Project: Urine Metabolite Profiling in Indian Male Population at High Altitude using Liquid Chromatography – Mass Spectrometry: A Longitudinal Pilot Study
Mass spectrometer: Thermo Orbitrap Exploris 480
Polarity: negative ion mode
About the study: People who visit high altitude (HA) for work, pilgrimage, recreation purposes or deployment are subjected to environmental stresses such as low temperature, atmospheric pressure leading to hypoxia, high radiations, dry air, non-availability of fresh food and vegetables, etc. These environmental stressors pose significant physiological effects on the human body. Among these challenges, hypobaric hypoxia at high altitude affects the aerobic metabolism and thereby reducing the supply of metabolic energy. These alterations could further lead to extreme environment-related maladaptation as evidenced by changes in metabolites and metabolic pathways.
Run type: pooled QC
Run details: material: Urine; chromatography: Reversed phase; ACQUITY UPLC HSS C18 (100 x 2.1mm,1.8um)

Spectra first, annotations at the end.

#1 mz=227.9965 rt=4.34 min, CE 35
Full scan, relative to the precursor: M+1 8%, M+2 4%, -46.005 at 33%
  m/z: 79.9571; Int: 3
  m/z: 80.9650; Int: 2
  m/z: 148.0399; Int: 100 "C8H6NO2- (SO3 lost)"
  m/z: 149.0432; Int: 8
  m/z: 227.9965; Int: 41 "C8H6NO5S- (precursor)"
#2 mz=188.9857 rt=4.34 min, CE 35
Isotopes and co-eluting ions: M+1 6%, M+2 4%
  m/z: 79.9571; Int: 10
  m/z: 80.9649; Int: 2
  m/z: 109.0292; Int: 100 "C6H5O2- (SO3 lost)"
  m/z: 110.0324; Int: 5
  m/z: 188.9857; Int: 43 "C6H5O5S- (precursor)"
#3 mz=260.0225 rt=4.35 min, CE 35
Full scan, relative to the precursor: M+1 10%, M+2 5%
  m/z: 79.9571; Int: 10
  m/z: 165.0426; Int: 27 "C8H7NO3-•"
  m/z: 166.0458; Int: 2
  m/z: 180.0660; Int: 100 "C9H10NO3- (SO3 lost)"
  m/z: 181.0499; Int: 9 "C9H9O4- (HNO2S lost)"
  m/z: 181.0694; Int: 9
  m/z: 260.0228; Int: 16 "C9H10NO6S- (precursor)"
#4 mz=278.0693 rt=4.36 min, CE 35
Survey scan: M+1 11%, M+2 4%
  m/z: 106.9804; Int: 2 "C2H3O3S-"
  m/z: 112.9194; Int: 1
  m/z: 124.0070; Int: 30 "C2H6NO3S-"
  m/z: 198.0474; Int: 1
  m/z: 260.0589; Int: 2 "C10H14NO5S- (H2O lost)"
  m/z: 278.0695; Int: 100 "C10H16NO6S- (precursor)"
#5 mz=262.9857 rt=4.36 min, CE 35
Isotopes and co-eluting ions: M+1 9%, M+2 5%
  m/z: 168.0059; Int: 44 "C7H4O5-•"
  m/z: 169.0094; Int: 3
  m/z: 183.0293; Int: 100 "C8H7O5- (SO3 lost)"
  m/z: 184.0327; Int: 8
  m/z: 262.9859; Int: 11 "C8H7O8S- (precursor)"
#6 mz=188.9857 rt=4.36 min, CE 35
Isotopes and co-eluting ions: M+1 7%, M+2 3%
  m/z: 79.9571; Int: 12
  m/z: 109.0292; Int: 100 "C6H5O2- (SO3 lost)"
  m/z: 110.0325; Int: 5
  m/z: 188.9858; Int: 46 "C6H5O5S- (precursor)"
#7 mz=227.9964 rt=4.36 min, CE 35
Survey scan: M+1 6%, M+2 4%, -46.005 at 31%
  m/z: 79.9570; Int: 3
  m/z: 80.9649; Int: 4
  m/z: 148.0399; Int: 100 "C8H6NO2- (SO3 lost)"
  m/z: 149.0433; Int: 8
  m/z: 227.9965; Int: 43 "C8H6NO5S- (precursor)"
#8 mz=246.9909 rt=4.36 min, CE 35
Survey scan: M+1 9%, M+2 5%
  m/z: 79.9573; Int: 3
  m/z: 123.0449; Int: 100 "C7H7O2-"
  m/z: 124.0482; Int: 99
  m/z: 125.0495; Int: 4
  m/z: 167.0347; Int: 6 "C8H7O4- (SO3 lost)"
  m/z: 168.0378; Int: 8
  m/z: 169.0137; Int: 9 "C7H5O5- (CH2O2S lost)"
  m/z: 204.0047; Int: 8
  m/z: 204.9969; Int: 5

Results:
1 (227.9965): The ion is C8H6NO5S-.
2 (188.9857): Ion C6H5O5S-, likely [M-H]- of C6H6O5S; structure open.
Chance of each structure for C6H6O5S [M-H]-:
Pyrocatechol sulfate, O=S(=O)(O)Oc1ccccc1O: 0.27
Quinol sulfate, O=S(=O)(O)Oc1ccc(O)cc1: 0.05
none of these: 0.68
3 (260.0225): Ion C9H10NO6S-, likely [M-H]- of C9H11NO6S; structure open.
Chance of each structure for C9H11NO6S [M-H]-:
(4-acetamido-2-methoxyphenyl) hydrogen sulfate, COc1cc(NC(C)=O)ccc1OS(=O)(=O)O: 0.33
none of these: 0.67
4 (278.0693): Ion C10H16NO6S-, likely [M-H]- of C10H17NO6S; structure open. (p = 0.98)
5 (262.9857): Ion C8H7O8S-, likely [M-H]- of C8H8O8S; structure open.
Chance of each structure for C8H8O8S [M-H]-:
3-hydroxy-5-methoxy-4-(sulfooxy)benzoic acid, COc1cc(C(=O)O)cc(O)c1OS(=O)(=O)O: 0.30
Methylgallic O-sulfate, COc1c(O)cc(C(=O)O)cc1OS(=O)(=O)O: 0.19
4-hydroxy-3-methoxy-5-sulfooxybenzoic acid, COc1cc(C(=O)O)cc(OS(=O)(=O)O)c1O: 0.11
none of these: 0.40
6 (188.9857): Ion C6H5O5S-, likely [M-H]- of C6H6O5S; structure open.
Chance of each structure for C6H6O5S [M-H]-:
Pyrocatechol sulfate, O=S(=O)(O)Oc1ccccc1O: 0.27
Quinol sulfate, O=S(=O)(O)Oc1ccc(O)cc1: 0.05
none of these: 0.68
7 (227.9964): The ion is C8H6NO5S-. (p = 1.00)
8 (246.9909): Ion C8H7O7S-, likely [M-H]- of C8H8O7S; structure open. Likely class: Organic sulfuric acids and derivatives. (p = 0.99).
Chance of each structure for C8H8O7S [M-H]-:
Sulfonyloxydihydroxyphenylacetic acid, O=C(O)Cc1ccc(OS(=O)(=O)O)c(O)c1: 0.08
2-[4-hydroxy-3-(sulfooxy)phenyl]acetic acid, O=C(O)Cc1ccc(O)c(OS(=O)(=O)O)c1: 0.05
none of these: 0.87
